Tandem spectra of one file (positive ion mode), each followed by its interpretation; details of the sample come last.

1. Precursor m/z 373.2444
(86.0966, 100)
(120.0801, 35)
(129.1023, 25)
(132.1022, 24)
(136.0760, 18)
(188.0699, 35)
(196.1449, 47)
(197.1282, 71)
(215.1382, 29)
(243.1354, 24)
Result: C17H33N4O5+; most likely C17H32N4O5 as [M+H]+. No structure assigned. Observed at 230 s.
Peak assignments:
  86.0966 = C5H12N+
  120.0801 = C8H10N+
  129.1023 = C6H13N2O+
  132.1022 = C6H14NO2+
  136.0760 = C8H10NO+
  196.1449 = C10H18N3O+
  197.1282 = C10H17N2O2+

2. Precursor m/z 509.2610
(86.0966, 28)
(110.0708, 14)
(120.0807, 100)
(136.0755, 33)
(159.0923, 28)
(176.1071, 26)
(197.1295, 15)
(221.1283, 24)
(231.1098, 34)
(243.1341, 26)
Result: C24H37N4O8+; most likely C24H36N4O8 as [M+H]+. No structure assigned. Observed at 232 s.
Peak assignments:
  86.0966 = C5H12N+
  110.0708 = C5H8N3+
  120.0807 = C8H10N+
  136.0755 = C8H10NO+
  159.0923 = C10H11N2+
  176.1071 = C11H14NO+
  197.1295 = C10H17N2O2+
  221.1283 = C12H17N2O2+
  231.1098 = C8H15N4O4+
  243.1341 = C11H19N2O4+

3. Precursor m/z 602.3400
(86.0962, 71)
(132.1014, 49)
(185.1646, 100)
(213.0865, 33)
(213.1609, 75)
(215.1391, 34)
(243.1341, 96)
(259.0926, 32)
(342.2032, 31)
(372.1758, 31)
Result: C27H48N5O10+; most likely C27H47N5O10 as [M+H]+. No structure assigned. Observed at 234 s.
Peak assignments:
  86.0962 = C5H12N+
  132.1014 = C6H14NO2+
  185.1646 = C10H21N2O+
  213.0865 = C9H13N2O4+
  213.1609 = C11H21N2O2+
  215.1391 = C10H19N2O3+
  243.1341 = C11H19N2O4+
  259.0926 = C10H15N2O6+
  342.2032 = C16H28N3O5+
  372.1758 = C16H26N3O7+

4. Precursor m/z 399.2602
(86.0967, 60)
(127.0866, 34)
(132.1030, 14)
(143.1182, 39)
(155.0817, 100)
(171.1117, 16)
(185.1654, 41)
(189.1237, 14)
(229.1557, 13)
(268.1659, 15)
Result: C19H35N4O5+; most likely C19H34N4O5 as [M+H]+. No structure assigned. Observed at 240 s.
Peak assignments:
  86.0967 = C5H12N+
  127.0866 = C6H11N2O+
  132.1030 = C6H14NO2+
  143.1182 = C7H15N2O+
  155.0817 = C7H11N2O2+
  185.1654 = C10H21N2O+
  189.1237 = C8H17N2O3+
  229.1557 = C11H21N2O3+
  268.1659 = C13H22N3O3+

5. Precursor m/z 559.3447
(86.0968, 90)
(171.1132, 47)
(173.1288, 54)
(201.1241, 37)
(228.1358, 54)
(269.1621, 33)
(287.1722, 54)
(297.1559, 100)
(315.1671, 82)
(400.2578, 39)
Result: C25H47N6O8+; most likely C25H46N6O8 as [M+H]+. No structure assigned. Likely class: Carboxylic acids and derivatives. Observed at 241 s.
Peak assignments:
  86.0968 = C5H12N+
  171.1132 = C8H15N2O2+
  173.1288 = C8H17N2O2+
  201.1241 = C9H17N2O3+
  269.1621 = C12H21N4O3+
  287.1722 = C12H23N4O4+
  315.1671 = C13H23N4O5+
  400.2578 = C20H36N2O6+•

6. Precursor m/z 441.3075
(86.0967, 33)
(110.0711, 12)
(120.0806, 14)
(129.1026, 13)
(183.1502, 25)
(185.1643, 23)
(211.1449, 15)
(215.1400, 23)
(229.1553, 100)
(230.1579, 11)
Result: C22H41N4O5+; most likely C22H40N4O5 as [M+H]+. No structure assigned. Observed at 244 s.
Peak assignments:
  86.0967 = C5H12N+
  110.0711 = C5H8N3+
  120.0806 = C8H10N+
  129.1026 = C6H13N2O+
  183.1502 = C10H19N2O+
  185.1643 = C10H21N2O+
  211.1449 = C11H19N2O2+
  215.1400 = C10H19N2O3+
  229.1553 = C11H21N2O3+

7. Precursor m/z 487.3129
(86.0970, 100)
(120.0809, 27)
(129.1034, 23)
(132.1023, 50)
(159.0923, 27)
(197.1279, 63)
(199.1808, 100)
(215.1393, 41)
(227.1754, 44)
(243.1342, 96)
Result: The ion is C23H43N4O7+. Observed at 248 s.
Peak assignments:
  86.0970 = C5H12N+
  120.0809 = C8H10N+
  132.1023 = C6H14NO2+
  159.0923 = C10H11N2+
  197.1279 = C10H17N2O2+
  199.1808 = C11H23N2O+
  215.1393 = C10H19N2O3+
  227.1754 = C12H23N2O2+
  243.1342 = C11H19N2O4+

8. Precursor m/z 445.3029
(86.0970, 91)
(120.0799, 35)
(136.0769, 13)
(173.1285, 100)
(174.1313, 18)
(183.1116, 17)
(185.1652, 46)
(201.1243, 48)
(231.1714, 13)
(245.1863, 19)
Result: C21H41N4O6+; most likely C21H40N4O6 as [M+H]+. No structure assigned. Observed at 251 s.
Peak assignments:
  86.0970 = C5H12N+
  173.1285 = C8H17N2O2+
  185.1652 = C10H21N2O+
  201.1243 = C9H17N2O3+
  231.1714 = C11H23N2O3+
  245.1863 = C12H25N2O3+

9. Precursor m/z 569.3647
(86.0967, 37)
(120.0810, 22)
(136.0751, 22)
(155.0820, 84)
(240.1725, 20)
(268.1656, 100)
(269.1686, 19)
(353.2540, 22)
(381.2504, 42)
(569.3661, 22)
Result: C27H49N6O7+; most likely C27H48N6O7 as [M+H]+. No structure assigned. Observed at 254 s.
Peak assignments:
  86.0967 = C5H12N+
  120.0810 = C8H10N+
  136.0751 = C8H10NO+
  155.0820 = C7H11N2O2+
  268.1656 = C13H22N3O3+
  381.2504 = C19H33N4O4+
  569.3661 = C27H49N6O7+ (precursor)

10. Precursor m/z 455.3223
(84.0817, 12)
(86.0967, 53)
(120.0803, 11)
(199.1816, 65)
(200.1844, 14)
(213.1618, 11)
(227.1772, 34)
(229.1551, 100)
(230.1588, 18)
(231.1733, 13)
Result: C23H43N4O5+; most likely C23H42N4O5 as [M+H]+. No structure assigned. Observed at 255 s.
Peak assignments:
  84.0817 = C5H10N+
  86.0967 = C5H12N+
  120.0803 = C8H10N+
  199.1816 = C11H23N2O+
  229.1551 = C11H21N2O3+
  231.1733 = C14H21N3+•

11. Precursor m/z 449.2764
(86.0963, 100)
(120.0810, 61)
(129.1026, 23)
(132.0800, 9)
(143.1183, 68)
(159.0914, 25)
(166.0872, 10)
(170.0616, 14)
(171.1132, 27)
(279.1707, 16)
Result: C23H37N4O5+; most likely C23H36N4O5 as [M+H]+. No structure assigned. Observed at 261 s.
Peak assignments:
  86.0963 = C5H12N+
  120.0810 = C8H10N+
  129.1026 = C6H13N2O+
  132.0800 = C9H10N+
  143.1183 = C7H15N2O+
  159.0914 = C10H11N2+
  166.0872 = C9H12NO2+
  171.1132 = C8H15N2O2+
  279.1707 = C15H23N2O3+

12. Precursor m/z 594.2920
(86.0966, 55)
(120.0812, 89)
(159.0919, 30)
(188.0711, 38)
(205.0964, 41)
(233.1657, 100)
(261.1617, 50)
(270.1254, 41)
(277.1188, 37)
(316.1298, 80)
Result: C31H40N5O7+; most likely C31H39N5O7 as [M+H]+. No structure assigned. Likely class: Polypeptides. Observed at 262 s.
Peak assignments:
  86.0966 = C5H12N+
  120.0812 = C8H10N+
  159.0919 = C10H11N2+
  188.0711 = C11H10NO2+
  233.1657 = C14H21N2O+
  270.1254 = C17H18O3+•
  277.1188 = C14H17N2O4+
  316.1298 = C16H18N3O4+
Structure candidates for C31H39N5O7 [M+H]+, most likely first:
  CC(C)CC(N)C(=O)NC(Cc1ccccc1)C(=O)NC(CCC(=O)O)C(=O)NC(Cc1c[nH]c2ccccc12)C(=O)O (in silico): 0.09
  CCC(C)C(N)C(=O)NC(Cc1ccccc1)C(=O)NC(CCC(=O)O)C(=O)NC(Cc1c[nH]c2ccccc12)C(=O)O (in silico): 0.06
  not listed: 0.85

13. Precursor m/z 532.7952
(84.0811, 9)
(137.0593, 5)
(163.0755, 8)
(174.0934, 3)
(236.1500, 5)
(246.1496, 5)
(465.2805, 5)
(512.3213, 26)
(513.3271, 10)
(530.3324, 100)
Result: Unknown. Observed at 286 s.

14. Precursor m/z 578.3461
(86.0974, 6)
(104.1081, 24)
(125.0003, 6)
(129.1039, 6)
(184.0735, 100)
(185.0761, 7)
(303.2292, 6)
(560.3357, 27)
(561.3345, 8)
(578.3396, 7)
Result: Level 3: related to LPC 18:2, with +C2H2O2 (+58.0055 Da). So [M+H]+ of C28H52NO9P. The link is tentative. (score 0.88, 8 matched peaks). Observed at 292 s.
Peak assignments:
  86.0974 = C5H12N+
  104.1081 = C5H14NO+
  125.0003 = C2H6O4P+
  184.0735 = C5H15NO4P+
  560.3357 = C28H51NO8P+ (loss of H2O)
  578.3396 = C28H53NO9P+ (precursor)

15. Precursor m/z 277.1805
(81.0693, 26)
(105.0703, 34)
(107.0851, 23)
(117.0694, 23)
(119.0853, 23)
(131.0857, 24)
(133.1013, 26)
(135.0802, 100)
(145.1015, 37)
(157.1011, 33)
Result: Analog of Glechomafuran (Cc1coc2c1CC1OC1(C)CCC1OC1(C)C2); mass difference +28.0313, +C2H4. So [M+H]+ of C17H24O3. The link is tentative. Observed at 304 s.
Peak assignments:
  81.0693 = C6H9+
  105.0703 = C8H9+
  107.0851 = C8H11+
  117.0694 = C9H9+
  119.0853 = C9H11+
  131.0857 = C10H11+
  133.1013 = C10H13+
  135.0802 = C9H11O+
  145.1015 = C11H13+
  157.1011 = C12H13+

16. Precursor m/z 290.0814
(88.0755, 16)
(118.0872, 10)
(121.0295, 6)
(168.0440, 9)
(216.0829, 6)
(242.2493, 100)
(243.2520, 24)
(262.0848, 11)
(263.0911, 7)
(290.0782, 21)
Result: Unassigned. Observed at 314 s.

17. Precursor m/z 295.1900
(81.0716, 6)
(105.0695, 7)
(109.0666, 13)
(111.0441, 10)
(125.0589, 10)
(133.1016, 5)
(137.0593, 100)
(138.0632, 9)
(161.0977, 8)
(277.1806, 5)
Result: C17H27O4+; most likely C17H26O4 as [M+H]+. No structure assigned. Observed at 336 s.
Peak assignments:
  105.0695 = C8H9+
  111.0441 = C6H7O2+
  125.0589 = C7H9O2+
  133.1016 = C10H13+
  137.0593 = C8H9O2+
  277.1806 = C17H25O3+ (loss of H2O)

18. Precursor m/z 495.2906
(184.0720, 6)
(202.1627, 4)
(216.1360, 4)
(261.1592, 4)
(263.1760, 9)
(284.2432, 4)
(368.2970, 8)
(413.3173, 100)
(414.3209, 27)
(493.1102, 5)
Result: Not annotated. Observed at 340 s.

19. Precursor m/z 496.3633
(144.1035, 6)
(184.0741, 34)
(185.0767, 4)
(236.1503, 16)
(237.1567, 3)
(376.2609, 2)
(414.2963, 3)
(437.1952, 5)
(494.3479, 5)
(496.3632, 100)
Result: Level 3: LDGTS 18:3 | C28H49NO6 | [M+H]+. The chain is known only by its carbons and double bonds. Observed at 358 s.
Peak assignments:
  236.1503 = C10H22NO5+
  496.3632 = C28H50NO6+ (precursor)

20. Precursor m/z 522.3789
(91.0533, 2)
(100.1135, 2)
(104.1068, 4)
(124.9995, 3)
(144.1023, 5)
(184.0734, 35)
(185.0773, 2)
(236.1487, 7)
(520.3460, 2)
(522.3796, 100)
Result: lyso-DGTS or lyso-DGTA betaine lipid; LDGTS 20:4; C30H51NO6; [M+H]+. Observed at 371 s.
Peak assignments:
  144.1023 = C7H14NO2+
  236.1487 = C10H22NO5+
  522.3796 = C30H52NO6+ (precursor)

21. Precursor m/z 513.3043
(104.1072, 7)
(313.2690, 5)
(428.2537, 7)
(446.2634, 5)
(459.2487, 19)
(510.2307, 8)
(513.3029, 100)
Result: No annotation. Observed at 389 s.

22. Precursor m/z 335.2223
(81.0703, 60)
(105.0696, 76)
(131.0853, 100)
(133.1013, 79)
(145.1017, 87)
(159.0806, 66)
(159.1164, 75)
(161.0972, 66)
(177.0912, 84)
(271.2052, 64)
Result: The ion is C20H31O4+. Observed at 397 s.
Peak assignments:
  81.0703 = C6H9+
  105.0696 = C8H9+
  131.0853 = C10H11+
  133.1013 = C10H13+
  145.1017 = C11H13+
  159.0806 = C11H11O+
  159.1164 = C12H15+
  161.0972 = C11H13O+
  177.0912 = C11H13O2+
  271.2052 = C19H27O+ (loss of CH2O2 + H2O)

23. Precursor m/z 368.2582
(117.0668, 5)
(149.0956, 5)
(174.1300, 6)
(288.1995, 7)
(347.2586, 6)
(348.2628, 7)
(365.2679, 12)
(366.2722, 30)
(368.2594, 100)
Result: Not annotated. Observed at 409 s.

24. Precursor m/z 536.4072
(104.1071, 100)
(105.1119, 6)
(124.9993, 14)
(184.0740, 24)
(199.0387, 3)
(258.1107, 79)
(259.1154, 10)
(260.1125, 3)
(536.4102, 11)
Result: The ion is C28H59NO6P+. Observed at 435 s.
Peak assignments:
  104.1071 = C5H14NO+
  124.9993 = C2H6O4P+
  184.0740 = C5H15NO4P+
  258.1107 = C8H21NO6P+
  536.4102 = C28H59NO6P+ (precursor)

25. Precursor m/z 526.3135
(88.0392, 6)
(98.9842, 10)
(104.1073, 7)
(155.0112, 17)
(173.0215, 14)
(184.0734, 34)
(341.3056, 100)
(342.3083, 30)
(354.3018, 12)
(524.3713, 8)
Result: [M+H]+ of LPS 18:0, C24H48NO9P. Observed at 436 s.
Peak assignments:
  88.0392 = C3H6NO2+
  98.9842 = H4O4P+
  104.1073 = C5H14NO+
  155.0112 = C3H8O5P+
  173.0215 = C3H10O6P+
  184.0734 = C5H15NO4P+
  341.3056 = C21H41O3+
  354.3018 = C21H40NO3+

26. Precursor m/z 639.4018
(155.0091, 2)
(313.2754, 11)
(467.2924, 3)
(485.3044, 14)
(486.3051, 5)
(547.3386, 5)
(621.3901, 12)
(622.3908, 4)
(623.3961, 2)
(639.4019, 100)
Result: C40H56NaO5+; most likely C40H56O5 as [M+Na]+. No structure assigned. Likely class: Prenol lipids. Observed at 444 s.
Peak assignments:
  313.2754 = C19H37O3+
  467.2924 = C31H40NaO2+
  547.3386 = C33H48NaO5+ (loss of C7H8)
  621.3901 = C40H54NaO4+ (loss of H2O)
  639.4019 = C40H56NaO5+ (precursor)
Structure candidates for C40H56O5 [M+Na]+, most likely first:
  Fucoxanthinol, CC(C=C=C1C(C)(C)CC(O)CC1(C)O)=CC=CC(C)=CC=CC=C(C)C=CC=C(C)C(=O)CC12OC1(C)CC(O)CC2(C)C: 0.29
  Allenicmytiloxanthin, CC(C=C=C1C(C)(C)CC(O)CC1(C)O)=CC=CC(C)=CC=CC=C(C)C=CC=C(C)C(O)=CC(=O)C1(C)CC(O)CC1(C)C: 0.03
  not listed: 0.68

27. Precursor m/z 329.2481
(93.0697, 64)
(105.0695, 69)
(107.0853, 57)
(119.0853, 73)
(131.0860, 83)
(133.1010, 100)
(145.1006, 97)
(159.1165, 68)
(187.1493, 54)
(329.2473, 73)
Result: The ion is C22H33O2+. Observed at 476 s.
Peak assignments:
  93.0697 = C7H9+
  105.0695 = C8H9+
  107.0853 = C8H11+
  119.0853 = C9H11+
  131.0860 = C10H11+
  133.1010 = C10H13+
  145.1006 = C11H13+
  159.1165 = C12H15+
  187.1493 = C14H19+
  329.2473 = C22H33O2+ (precursor)

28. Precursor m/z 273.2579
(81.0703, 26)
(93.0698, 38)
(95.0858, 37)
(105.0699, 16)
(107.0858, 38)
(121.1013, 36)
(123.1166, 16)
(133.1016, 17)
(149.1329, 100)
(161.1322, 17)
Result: The ion is C20H33+. Observed at 487 s.
Peak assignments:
  81.0703 = C6H9+
  93.0698 = C7H9+
  95.0858 = C7H11+
  105.0699 = C8H9+
  107.0858 = C8H11+
  121.1013 = C9H13+
  123.1166 = C9H15+
  133.1016 = C10H13+
  149.1329 = C11H17+
  161.1322 = C12H17+

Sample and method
Sample origin: Kyphosus
MS platform: maXis
Preparation in this study: Digesta homogenized in 50% MeOH/H2O (1:20 w/v), extracted at 4 C, dried, reconstituted with sulfadimethoxine internal standard. Kinetex polar C18 column, water/acetonitrile with 0.1% formic acid, Bruker maXis HD qToF, ESI positive, DDA.
Sample: extract: 50% MeOH/H2O; method: polar C18, ESI positive, DDA, maXis HD; gut section: hindgut 1; material: gut digesta
Dataset: Fishgut Samples from Kona June 2019
